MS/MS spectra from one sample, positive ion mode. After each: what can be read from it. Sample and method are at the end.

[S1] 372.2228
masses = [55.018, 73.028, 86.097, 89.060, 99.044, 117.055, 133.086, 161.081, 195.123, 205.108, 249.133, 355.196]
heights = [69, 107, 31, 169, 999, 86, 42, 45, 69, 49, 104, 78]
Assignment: C15H34NO9+; most likely C15H30O9 as [M+NH4]+. No structure assigned. Likely class: Carboxylic acids and derivatives. (p = 0.99). RT = 3.8 min.
Peak assignments: 355.196 C15H31O9+ (loss of NH3) | 195.123 C8H19O5+ | 161.081 C7H13O4+ | 133.086 C6H13O3+ | 117.055 C5H9O3+ | 99.044 C5H7O2+ | 89.060 C4H9O2+ | 73.028 C3H5O2+ | 55.018 C3H3O+
Ranked candidates for C15H30O9 [M+NH4]+: O=C(O)CCOCCOCCOCCOCCOCCOCCO, p=21% | O=C(CCOCCOCCO)OCCOCCOCCOCCO (in silico), p=5% | O=C(CCOCCOCCOCCO)OCCOCCOCCO (in silico), p=3% | O=C(CCOCCOCCOCCOCCO)OCCOCCO (in silico), p=3% | something else, p=68%

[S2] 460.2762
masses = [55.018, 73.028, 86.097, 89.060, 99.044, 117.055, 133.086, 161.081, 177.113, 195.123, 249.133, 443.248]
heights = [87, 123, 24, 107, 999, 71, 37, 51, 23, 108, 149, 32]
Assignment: C19H42NO11+; most likely C19H38O11 as [M+NH4]+. No structure assigned. (p = 0.98). RT = 4.1 min.
Peak assignments: 249.133 C11H21O6+ | 195.123 C8H19O5+ | 161.081 C7H13O4+ | 117.055 C5H9O3+ | 99.044 C5H7O2+ | 89.060 C4H9O2+ | 73.028 C3H5O2+ | 55.018 C3H3O+
Ranked candidates for C19H38O11 [M+NH4]+: O=C(O)CCOCCOCCOCCOCCOCCOCCOCCOCCO, p=20% | O=C(CCOCCOCCOCCOCCO)OCCOCCOCCOCCO (in silico), p=15% | something else, p=65%

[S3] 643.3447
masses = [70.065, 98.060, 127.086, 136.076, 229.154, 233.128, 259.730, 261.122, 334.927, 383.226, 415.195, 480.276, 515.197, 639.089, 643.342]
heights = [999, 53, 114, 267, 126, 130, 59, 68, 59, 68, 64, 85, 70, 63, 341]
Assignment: C32H47N6O8+; most likely C32H46N6O8 as [M+H]+. No structure assigned. (p = 0.97). RT = 4.1 min.
Peak assignments: 643.342 precursor | 480.276 C30H34N5O+ | 383.226 C13H31N6O7+ | 233.128 C13H17N2O2+ | 229.154 C11H21N2O3+ | 136.076 C8H10NO+ | 127.086 C6H11N2O+ | 98.060 C5H8NO+ | 70.065 C4H8N+
Ranked candidates for C32H46N6O8 [M+H]+: CCC(C)C(NC(=O)C1CCCN1C(=O)CNC(=O)C1CCCN1C(=O)C1CCCN1C(=O)C(N)Cc1ccc(O)cc1)C(=O)O (in silico), p=9% | CC(C)CC(NC(=O)C1CCCN1C(=O)CNC(=O)C1CCCN1C(=O)C1CCCN1C(=O)C(N)Cc1ccc(O)cc1)C(=O)O (in silico), p=7% | something else, p=84%

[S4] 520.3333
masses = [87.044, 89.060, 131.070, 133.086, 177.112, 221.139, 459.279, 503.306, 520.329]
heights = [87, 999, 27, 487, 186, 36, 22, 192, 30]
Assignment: C22H46O12, seen as [M+NH4]+. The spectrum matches undecaethylene glycol, C(O)COCCOCCOCCOCCOCCOCCOCCOCCOCCOCCO (MSI level 2). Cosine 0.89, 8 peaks. RT = 4.1 min.
Peak assignments: 520.329 precursor | 503.306 C22H47O12+ (loss of NH3) | 221.139 C10H21O5+ from *CCOCCOCCOCCOCCO | 177.112 C8H17O4+ from *CCOCCOCCOCCO | 133.086 C6H13O3+ from *CCOCCOCCO | 131.070 C6H11O3+ | 89.060 C4H9O2+ from *CCOCCO | 87.044 C4H7O2+

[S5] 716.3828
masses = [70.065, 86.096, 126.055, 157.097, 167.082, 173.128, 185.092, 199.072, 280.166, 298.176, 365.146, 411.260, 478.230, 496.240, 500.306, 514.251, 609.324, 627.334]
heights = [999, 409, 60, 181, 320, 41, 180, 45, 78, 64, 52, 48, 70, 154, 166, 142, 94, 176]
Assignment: C31H54N7O12+; most likely C31H53N7O12 as [M+H]+. No structure assigned. Likely class: Polypeptides. (p = 0.96). RT = 4.0 min.
Peak assignments: 627.334 C28H47N6O10+ (loss of C3H7NO2) | 609.324 C28H45N6O9+ | 514.251 C22H36N5O9+ | 478.230 C22H32N5O7+ | 298.176 C14H24N3O4+ | 280.166 C14H22N3O3+ | 199.072 C8H11N2O4+ | 185.092 C8H13N2O3+ | 173.128 C8H17N2O2+ | 167.082 C8H11N2O2+ | 157.097 C7H13N2O2+ | 126.055 C6H8NO2+ | 86.096 C5H12N+ | 70.065 C4H8N+

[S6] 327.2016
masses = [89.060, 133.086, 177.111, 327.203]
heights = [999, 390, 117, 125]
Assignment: heptaethylene glycol, OCCOCCOCCOCCOCCOCCOCCO; C14H30O8, [M+H]+. No standard was run. Likely class: Organooxygen compounds. (p = 0.97). RT = 3.7 min.
Peak assignments: 327.203 precursor | 177.111 C8H17O4+ from *CCOCCOCCOCCO | 133.086 C6H13O3+ from *CCOCCOCCO | 89.060 C4H9O2+ from *CCOCCO
Ranked candidates for C14H30O8 [M+H]+: heptaethylene glycol, OCCOCCOCCOCCOCCOCCOCCO, p=97% | something else, p=3%

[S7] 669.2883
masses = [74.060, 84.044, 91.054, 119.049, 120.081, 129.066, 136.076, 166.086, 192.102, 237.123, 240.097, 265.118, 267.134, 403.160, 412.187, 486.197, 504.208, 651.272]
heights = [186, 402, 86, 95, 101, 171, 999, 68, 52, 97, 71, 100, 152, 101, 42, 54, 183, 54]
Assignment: C32H41N6O10+; most likely C32H40N6O10 as [M+H]+. No structure assigned. (p = 0.94). RT = 4.2 min.
Peak assignments: 504.208 C23H30N5O8+ | 486.197 C23H28N5O7+ | 412.187 C22H26N3O5+ | 267.134 C13H19N2O4+ | 265.118 C13H17N2O4+ | 237.123 C12H17N2O3+ | 192.102 C11H14NO2+ | 166.086 C9H12NO2+ | 136.076 C8H10NO+ | 129.066 C5H9N2O2+ | 120.081 C8H10N+ | 119.049 C8H7O+ | 91.054 C7H7+ | 84.044 C4H6NO+ | 74.060 C3H8NO+
Ranked candidates for C32H40N6O10 [M+H]+: CC(O)C(NC(=O)C(Cc1ccc(O)cc1)NC(=O)C(CCC(N)=O)NC(=O)C1CCC(=O)N1)C(=O)NC(Cc1ccccc1)C(=O)O (in silico), p=17% | NC(=O)CCC(NC(=O)C1CCC(=O)N1)C(=O)NC(Cc1ccc(O)cc1)C(=O)NC(CCO)C(=O)NC(Cc1ccccc1)C(=O)O (in silico), p=3% | something else, p=80%

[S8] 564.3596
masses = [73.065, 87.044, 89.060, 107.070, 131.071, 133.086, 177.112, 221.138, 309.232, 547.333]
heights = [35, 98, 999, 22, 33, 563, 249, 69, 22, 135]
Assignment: Level 2: dodecaethylene glycol | C24H50O13 | [M+NH4]+ | OCCOCCOCCOCCOCCOCCOCCOCCOCCOCCOCCOCCO. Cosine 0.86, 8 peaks. RT = 4.2 min.
Peak assignments: 547.333 C24H51O13+ (loss of NH3) | 221.138 C10H21O5+ from *CCOCCOCCOCCOCCO | 177.112 C8H17O4+ from *CCOCCOCCOCCO | 133.086 C6H13O3+ from *CCOCCOCCO | 131.071 C6H11O3+ | 89.060 C4H9O2+ from *CCOCCO | 87.044 C4H7O2+ | 73.065 C4H9O+

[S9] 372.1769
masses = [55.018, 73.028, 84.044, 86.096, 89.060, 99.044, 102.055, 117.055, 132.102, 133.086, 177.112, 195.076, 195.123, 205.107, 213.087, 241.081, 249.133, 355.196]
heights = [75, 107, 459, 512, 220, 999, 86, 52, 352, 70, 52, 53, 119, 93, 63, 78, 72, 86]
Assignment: Ion formula C16H26N3O7+; adduct and structure open. (p = 0.99). RT = 3.8 min.
Peak assignments: 249.133 C11H21O6+ | 241.081 C10H13N2O5+ | 213.087 C9H13N2O4+ | 205.107 C9H17O5+ | 195.123 C8H19O5+ | 195.076 C9H11N2O3+ | 177.112 C8H17O4+ | 133.086 C6H13O3+ | 132.102 C6H14NO2+ | 117.055 C5H9O3+ | 102.055 C4H8NO2+ | 99.044 C5H7O2+ | 89.060 C4H9O2+ | 86.096 C5H12N+ | 84.044 C4H6NO+ | 73.028 C3H5O2+ | 55.018 C3H3O+
Ranked candidates for C16H27N3O8 [M+H-H2O]+: Glu-Glu-Ile, CCC(C)C(NC(=O)C(CCC(=O)O)NC(=O)C(N)CCC(=O)O)C(=O)O, p=11% | Glu-Glu-Leu, CC(C)CC(NC(=O)C(CCC(=O)O)NC(=O)C(N)CCC(=O)O)C(=O)O, p=5% | something else, p=84%

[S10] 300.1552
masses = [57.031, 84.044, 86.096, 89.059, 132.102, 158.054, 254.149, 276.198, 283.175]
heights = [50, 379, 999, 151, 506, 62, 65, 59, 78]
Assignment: C13H22N3O5+; most likely C13H21N3O5 as [M+H]+. No structure assigned. (p = 0.84). RT = 3.8 min.
Peak assignments: 254.149 C12H20N3O3+ (loss of CH2O2) | 132.102 C6H14NO2+ | 89.059 C4H9O2+ | 86.096 C5H12N+ | 84.044 C4H6NO+
Ranked candidates for C13H21N3O5 [M+H]+: CC(C)CC(NC(=O)CNC(=O)C1CCC(=O)N1)C(=O)O (in silico), p=15% | something else, p=85%

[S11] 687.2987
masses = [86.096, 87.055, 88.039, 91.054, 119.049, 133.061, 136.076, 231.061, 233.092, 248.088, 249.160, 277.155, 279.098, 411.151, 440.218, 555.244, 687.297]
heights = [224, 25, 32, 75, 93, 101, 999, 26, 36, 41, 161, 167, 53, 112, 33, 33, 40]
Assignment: C32H43N6O11+; most likely C32H42N6O11 as [M+H]+. No structure assigned. (p = 0.98). RT = 3.5 min.
Peak assignments: 687.297 precursor | 411.151 C17H23N4O8+ | 277.155 C15H21N2O3+ | 249.160 C14H21N2O2+ | 248.088 C8H14N3O6+ | 136.076 C8H10NO+ | 133.061 C4H9N2O3+ | 119.049 C8H7O+ | 91.054 C7H7+ | 86.096 C5H12N+
Ranked candidates for C32H42N6O11 [M+H]+: CC(C)CC(NC(=O)C(N)Cc1ccc(O)cc1)C(=O)NC(Cc1ccc(O)cc1)C(=O)NC(CC(=O)O)C(=O)NC(CC(N)=O)C(=O)O, p=30% | CCC(C)C(NC(=O)C(N)Cc1ccc(O)cc1)C(=O)NC(Cc1ccc(O)cc1)C(=O)NC(CC(=O)O)C(=O)NC(CC(N)=O)C(=O)O (in silico), p=5% | something else, p=65%

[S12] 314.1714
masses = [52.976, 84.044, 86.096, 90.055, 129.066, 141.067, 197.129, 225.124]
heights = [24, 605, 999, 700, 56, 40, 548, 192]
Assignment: Ion formula C14H24N3O5+; adduct and structure open. (p = 1.00). RT = 3.7 min.
Peak assignments: 225.124 C11H17N2O3+ (loss of C3H7NO2) | 197.129 C10H17N2O2+ | 141.067 C6H9N2O2+ | 129.066 C5H9N2O2+ | 90.055 C3H8NO2+ | 86.096 C5H12N+ | 84.044 C4H6NO+

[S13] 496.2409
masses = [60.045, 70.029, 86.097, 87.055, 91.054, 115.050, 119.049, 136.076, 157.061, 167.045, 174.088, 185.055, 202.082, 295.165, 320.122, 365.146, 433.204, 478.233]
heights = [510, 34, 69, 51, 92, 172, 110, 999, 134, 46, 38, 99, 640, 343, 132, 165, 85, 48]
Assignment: C22H34N5O8+; most likely C22H33N5O8 as [M+H]+. No structure assigned. Likely class: Polypeptides. (p = 1.00). RT = 3.7 min.
Peak assignments: 365.146 C16H21N4O6+ | 320.122 C12H20N2O8+• | 295.165 C15H23N2O4+ | 202.082 C7H12N3O4+ | 185.055 C7H9N2O4+ | 167.045 C7H7N2O3+ | 157.061 C6H9N2O3+ | 136.076 C8H10NO+ | 119.049 C8H7O+ | 115.050 C4H7N2O2+ | 91.054 C7H7+ | 87.055 C3H7N2O+ | 86.097 C5H12N+ | 60.045 C2H6NO+
Ranked candidates for C22H33N5O8 [M+H]+: CC(C)CC(NC(=O)C(Cc1ccc(O)cc1)NC(=O)C(CC(N)=O)NC(=O)C(N)CO)C(=O)O (in silico), p=9% | CCC(C)C(NC(=O)C(Cc1ccc(O)cc1)NC(=O)C(CC(N)=O)NC(=O)C(N)CO)C(=O)O (in silico), p=6% | something else, p=85%

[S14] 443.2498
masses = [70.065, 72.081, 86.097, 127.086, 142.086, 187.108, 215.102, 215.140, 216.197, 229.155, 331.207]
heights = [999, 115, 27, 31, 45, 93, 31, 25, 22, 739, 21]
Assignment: C20H35N4O7+; most likely C20H34N4O7 as [M+H]+. No structure assigned. (p = 0.99). RT = 3.9 min.
Peak assignments: 229.155 C11H21N2O3+ | 187.108 C8H15N2O3+ | 142.086 C7H12NO2+ | 72.081 C4H10N+ | 70.065 C4H8N+
Ranked candidates for C20H34N4O7 [M+H]+: CC(C)CC(NC(=O)C1CCCN1C(=O)C(NC(=O)C(N)CC(=O)O)C(C)C)C(=O)O (in silico), p=7% | CCC(C)C(NC(=O)C1CCCN1C(=O)C(NC(=O)C(N)CC(=O)O)C(C)C)C(=O)O (in silico), p=4% | something else, p=89%

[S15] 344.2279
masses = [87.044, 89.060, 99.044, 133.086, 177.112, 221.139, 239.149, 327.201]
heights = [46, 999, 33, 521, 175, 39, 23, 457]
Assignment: heptaethylene glycol, OCCOCCOCCOCCOCCOCCOCCO; C14H30O8, [M+NH4]+. No standard was run. Likely class: Organooxygen compounds. (p = 0.96). RT = 3.6 min.
Peak assignments: 327.201 C14H31O8+ (loss of NH3) | 177.112 C8H17O4+ from *CCOCCOCCOCCO | 133.086 C6H13O3+ from *CCOCCOCCO | 89.060 C4H9O2+ from *CCOCCO | 87.044 C4H7O2+
Ranked candidates for C14H30O8 [M+NH4]+: heptaethylene glycol, OCCOCCOCCOCCOCCOCCOCCO, p=96% | something else, p=4%

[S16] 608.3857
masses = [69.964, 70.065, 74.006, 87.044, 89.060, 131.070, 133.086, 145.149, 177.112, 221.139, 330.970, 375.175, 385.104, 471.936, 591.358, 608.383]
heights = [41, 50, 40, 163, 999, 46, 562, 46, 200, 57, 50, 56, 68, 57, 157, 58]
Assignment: [M+NH4]+ of C26H54O14. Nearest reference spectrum HO-PEG13-OH, OCCOCCOCCOCCOCCOCCOCCOCCOCCOCCOCCOCCOCCO; the fit is partial, so an isomer is as likely. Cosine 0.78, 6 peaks. RT = 4.3 min.
Peak assignments: 608.383 precursor | 221.139 C10H21O5+ | 177.112 C8H17O4+ | 133.086 C6H13O3+ | 89.060 C4H9O2+ | 87.044 C4H7O2+

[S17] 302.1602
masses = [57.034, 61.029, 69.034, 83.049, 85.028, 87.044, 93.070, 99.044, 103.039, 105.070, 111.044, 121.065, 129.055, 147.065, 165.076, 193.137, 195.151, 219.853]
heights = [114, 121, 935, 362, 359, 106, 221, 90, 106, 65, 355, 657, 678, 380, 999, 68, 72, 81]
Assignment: C14H24NO6+; most likely C14H20O6 as [M+NH4]+. No structure assigned. (p = 0.99). RT = 4.1 min.
Peak assignments: 165.076 C6H13O5+ | 147.065 C6H11O4+ | 129.055 C6H9O3+ | 121.065 C8H9O+ | 111.044 C6H7O2+ | 105.070 C8H9+ | 103.039 C4H7O3+ | 99.044 C5H7O2+ | 93.070 C7H9+ | 87.044 C4H7O2+ | 85.028 C4H5O2+ | 83.049 C5H7O+ | 69.034 C4H5O+ | 61.029 C2H5O2+ | 57.034 C3H5O+
Ranked candidates for C14H20O6 [M+NH4]+: Cc1ccc(C2OC(CO)C(O)C(C(O)CO)O2)cc1, p=17% | Cc1ccc(C2OCC(O)C(C(O)C(O)CO)O2)cc1, p=12% | something else, p=71%

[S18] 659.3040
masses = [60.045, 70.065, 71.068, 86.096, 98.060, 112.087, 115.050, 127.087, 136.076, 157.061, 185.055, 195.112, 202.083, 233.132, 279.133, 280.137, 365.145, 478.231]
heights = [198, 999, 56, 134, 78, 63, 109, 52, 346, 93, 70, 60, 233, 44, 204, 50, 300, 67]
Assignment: C31H43N6O10+; most likely C31H42N6O10 as [M+H]+. No structure assigned. Likely class: Polypeptides. (p = 0.96). RT = 3.9 min.
Peak assignments: 478.231 C22H32N5O7+ | 279.133 C14H19N2O4+ | 233.132 C18H17+ | 202.083 C7H12N3O4+ | 195.112 C10H15N2O2+ | 185.055 C7H9N2O4+ | 157.061 C6H9N2O3+ | 136.076 C8H10NO+ | 127.087 C6H11N2O+ | 115.050 C4H7N2O2+ | 112.087 C5H10N3+ | 98.060 C5H8NO+ | 86.096 C5H12N+ | 70.065 C4H8N+ | 60.045 C2H6NO+

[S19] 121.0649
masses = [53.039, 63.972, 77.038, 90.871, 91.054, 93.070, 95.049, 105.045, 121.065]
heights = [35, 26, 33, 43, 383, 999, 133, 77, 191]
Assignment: Ion formula C8H9O+; adduct and structure open. Likely class: Benzene and substituted derivatives. (p = 1.00). RT = 4.1 min.
Peak assignments: 121.065 precursor | 95.049 C6H7O+ (loss of C2H2) | 93.070 C7H9+ (loss of CO) | 91.054 C7H7+ (loss of CH2O)

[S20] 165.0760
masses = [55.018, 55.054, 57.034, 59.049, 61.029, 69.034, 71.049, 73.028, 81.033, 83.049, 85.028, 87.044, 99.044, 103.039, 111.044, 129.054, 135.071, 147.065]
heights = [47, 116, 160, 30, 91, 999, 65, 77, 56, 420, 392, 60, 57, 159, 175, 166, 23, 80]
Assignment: Ion formula C6H13O5+; adduct and structure open. Likely class: Organooxygen compounds. (p = 1.00). RT = 4.1 min.
Peak assignments: 147.065 C6H11O4+ (loss of H2O) | 129.054 C6H9O3+ (loss of 2 H2O) | 111.044 C6H7O2+ (loss of 3 H2O) | 103.039 C4H7O3+ (loss of C2H6O2) | 99.044 C5H7O2+ (loss of CH6O3) | 87.044 C4H7O2+ (loss of C2H6O3) | 85.028 C4H5O2+ (loss of C2H8O3) | 83.049 C5H7O+ (loss of CH6O4) | 81.033 C5H5O+ (loss of CH8O4) | 73.028 C3H5O2+ (loss of C3H8O3) | 71.049 C4H7O+ (loss of C2H6O4) | 69.034 C4H5O+ (loss of C2H8O4) | 61.029 C2H5O2+ | 57.034 C3H5O+ | 55.054 C4H7+ | 55.018 C3H3O+

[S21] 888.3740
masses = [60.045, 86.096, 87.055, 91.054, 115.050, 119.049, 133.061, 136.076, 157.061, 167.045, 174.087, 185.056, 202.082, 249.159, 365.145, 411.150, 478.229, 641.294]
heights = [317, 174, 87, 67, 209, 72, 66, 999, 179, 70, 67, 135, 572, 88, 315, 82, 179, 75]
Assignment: C39H54N9O15+; most likely C39H53N9O15 as [M+H]+. No structure assigned. Likely class: Peptidomimetics. (p = 0.91). RT = 3.6 min.
Peak assignments: 249.159 C14H21N2O2+ | 202.082 C7H12N3O4+ | 185.056 C7H9N2O4+ | 174.087 C6H12N3O3+ | 167.045 C7H7N2O3+ | 157.061 C6H9N2O3+ | 136.076 C8H10NO+ | 133.061 C4H9N2O3+ | 119.049 C8H7O+ | 115.050 C4H7N2O2+ | 91.054 C7H7+ | 87.055 C3H7N2O+ | 86.096 C5H12N+ | 60.045 C2H6NO+

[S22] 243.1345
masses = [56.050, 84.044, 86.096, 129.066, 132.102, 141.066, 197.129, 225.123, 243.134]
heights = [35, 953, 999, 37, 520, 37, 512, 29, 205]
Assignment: C11H19N2O4+; most likely C11H18N2O4 as [M+H]+. No structure assigned. Likely class: Carboxylic acids and derivatives. (p = 0.83). RT = 3.9 min.
Peak assignments: 243.134 precursor | 197.129 C10H17N2O2+ (loss of CH2O2) | 132.102 C6H14NO2+ | 86.096 C5H12N+ | 84.044 C4H6NO+
Ranked candidates for C11H18N2O4 [M+H]+: 3-(5-butan-2-yl-3,6-dioxopiperazin-2-yl)propanoic acid, CCC(C)C1NC(=O)C(CCC(=O)O)NC1=O, p=4% | PyroglutamylIsoleucine, CCC(C)C(NC(=O)C1CCC(=O)N1)C(=O)O, p=4% | Pyroglutamylleucine, CC(C)CC(NC(=O)C1CCC(=O)N1)C(=O)O, p=4% | something else, p=88%

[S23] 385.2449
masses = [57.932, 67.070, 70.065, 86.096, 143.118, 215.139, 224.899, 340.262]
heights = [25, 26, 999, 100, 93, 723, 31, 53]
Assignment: C18H33N4O5+; most likely C18H32N4O5 as [M+H]+. No structure assigned. Likely class: Polypeptides. (p = 0.99). RT = 3.9 min.
Peak assignments: 215.139 C10H19N2O3+ | 143.118 C7H15N2O+ | 86.096 C5H12N+ | 70.065 C4H8N+
Ranked candidates for C18H32N4O5 [M+H]+: CCC(C)C(NC(=O)CN)C(=O)N1CCCC1C(=O)NC(C(=O)O)C(C)C (in silico), p=13% | CC(C)CC(NC(=O)CN)C(=O)N1CCCC1C(=O)NC(C(=O)O)C(C)C (in silico), p=5% | something else, p=82%

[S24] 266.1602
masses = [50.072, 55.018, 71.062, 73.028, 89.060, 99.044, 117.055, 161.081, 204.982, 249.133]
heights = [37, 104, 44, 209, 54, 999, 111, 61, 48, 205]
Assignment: Ion formula C11H24NO6+; adduct and structure open. (p = 0.99). RT = 3.9 min.
Peak assignments: 249.133 C11H21O6+ (loss of NH3) | 161.081 C7H13O4+ | 117.055 C5H9O3+ | 99.044 C5H7O2+ | 89.060 C4H9O2+ | 73.028 C3H5O2+ | 55.018 C3H3O+

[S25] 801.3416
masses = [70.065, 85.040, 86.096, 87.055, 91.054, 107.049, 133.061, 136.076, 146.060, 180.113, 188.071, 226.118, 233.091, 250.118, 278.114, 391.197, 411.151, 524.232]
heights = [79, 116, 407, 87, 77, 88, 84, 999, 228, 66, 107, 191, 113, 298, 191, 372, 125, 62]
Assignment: C36H49N8O13+; most likely C36H48N8O13 as [M+H]+. No structure assigned. Likely class: Polypeptides. (p = 0.98). RT = 3.7 min.
Peak assignments: 524.232 C18H34N7O11+ | 250.118 C12H16N3O3+ | 233.091 C10H11N5O2+• | 226.118 C10H16N3O3+ | 188.071 C11H10NO2+ | 180.113 C9H14N3O+ | 146.060 C9H8NO+ | 136.076 C8H10NO+ | 133.061 C4H9N2O3+ | 107.049 C7H7O+ | 91.054 C7H7+ | 87.055 C3H7N2O+ | 86.096 C5H12N+ | 85.040 C3H5N2O+ | 70.065 C4H8N+

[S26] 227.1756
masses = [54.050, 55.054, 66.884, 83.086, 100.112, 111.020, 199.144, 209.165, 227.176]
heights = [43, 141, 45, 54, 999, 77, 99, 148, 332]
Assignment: Ion formula C12H23N2O2+; adduct and structure open. (p = 1.00). RT = 3.6 min.
Peak assignments: 227.176 precursor | 209.165 C12H21N2O+ (loss of H2O) | 199.144 C10H19N2O2+ (loss of C2H4) | 100.112 C6H14N+ | 83.086 C6H11+ | 55.054 C4H7+

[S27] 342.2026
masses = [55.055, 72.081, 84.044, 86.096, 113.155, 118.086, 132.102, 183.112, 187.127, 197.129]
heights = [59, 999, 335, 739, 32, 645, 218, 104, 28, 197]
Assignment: Ion formula C16H28N3O5+; adduct and structure open. (p = 1.00). RT = 4.3 min.
Peak assignments: 197.129 C10H17N2O2+ | 183.112 C9H15N2O2+ | 132.102 C6H14NO2+ | 118.086 C5H12NO2+ | 86.096 C5H12N+ | 84.044 C4H6NO+ | 72.081 C4H10N+ | 55.055 C4H7+
Ranked candidates: Glu-Ile-Val, CCC(C)C(NC(=O)C(N)CCC(=O)O)C(=O)NC(C(=O)O)C(C)C as [M+H-H2O]+, p=11% | CCC(C)C(NC(=O)C1CCC(=O)N1)C(=O)NC(C(=O)O)C(C)C as [M+H]+ (in silico), p=9% | something else, p=80%

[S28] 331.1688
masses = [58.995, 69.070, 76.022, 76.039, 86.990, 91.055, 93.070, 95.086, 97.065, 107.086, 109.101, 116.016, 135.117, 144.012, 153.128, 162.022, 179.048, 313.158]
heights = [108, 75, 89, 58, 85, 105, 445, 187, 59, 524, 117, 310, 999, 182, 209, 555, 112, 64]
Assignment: Ion formula C15H27N2O4S+; adduct and structure open. Likely class: Carboxylic acids and derivatives. (p = 0.95). RT = 3.6 min.
Peak assignments: 313.158 C15H25N2O3S+ (loss of H2O) | 179.048 C5H11N2O3S+ | 162.022 C5H8NO3S+ | 153.128 C10H17O+ | 144.012 C5H6NO2S+ | 135.117 C10H15+ | 116.016 C4H6NOS+ | 109.101 C8H13+ | 107.086 C8H11+ | 97.065 C6H9O+ | 95.086 C7H11+ | 93.070 C7H9+ | 91.055 C7H7+ | 86.990 C3H3OS+ | 76.039 C2H6NO2+ | 76.022 C2H6NS+ | 69.070 C5H9+ | 58.995 C2H3S+

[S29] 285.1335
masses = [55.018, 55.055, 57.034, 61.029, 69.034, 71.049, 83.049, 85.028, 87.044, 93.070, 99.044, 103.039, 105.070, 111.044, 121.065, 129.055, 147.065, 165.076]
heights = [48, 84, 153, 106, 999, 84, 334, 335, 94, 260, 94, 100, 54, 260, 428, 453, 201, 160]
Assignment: C14H21O6+; most likely C14H20O6 as [M+H]+. No structure assigned. (p = 0.99). RT = 4.1 min.
Peak assignments: 165.076 C6H13O5+ | 147.065 C6H11O4+ | 129.055 C6H9O3+ | 121.065 C8H9O+ | 111.044 C6H7O2+ | 105.070 C8H9+ | 103.039 C4H7O3+ | 99.044 C5H7O2+ | 93.070 C7H9+ | 87.044 C4H7O2+ | 85.028 C4H5O2+ | 83.049 C5H7O+ | 71.049 C4H7O+ | 69.034 C4H5O+ | 61.029 C2H5O2+ | 57.034 C3H5O+ | 55.055 C4H7+ | 55.018 C3H3O+
Ranked candidates for C14H20O6 [M+H]+: Cc1ccc(C2OCC(O)C(C(O)C(O)CO)O2)cc1, p=11% | Cc1ccc(C2OC(CO)C(O)C(C(O)CO)O2)cc1, p=9% | OCC(O)C1OCc2ccccc2COC1C(O)CO, p=6% | something else, p=74%

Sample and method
Source: Homo sapiens
Acquired on: Q Exactive
Treatment: before Trikafta
Clinical group: cystic fibrosis
Title: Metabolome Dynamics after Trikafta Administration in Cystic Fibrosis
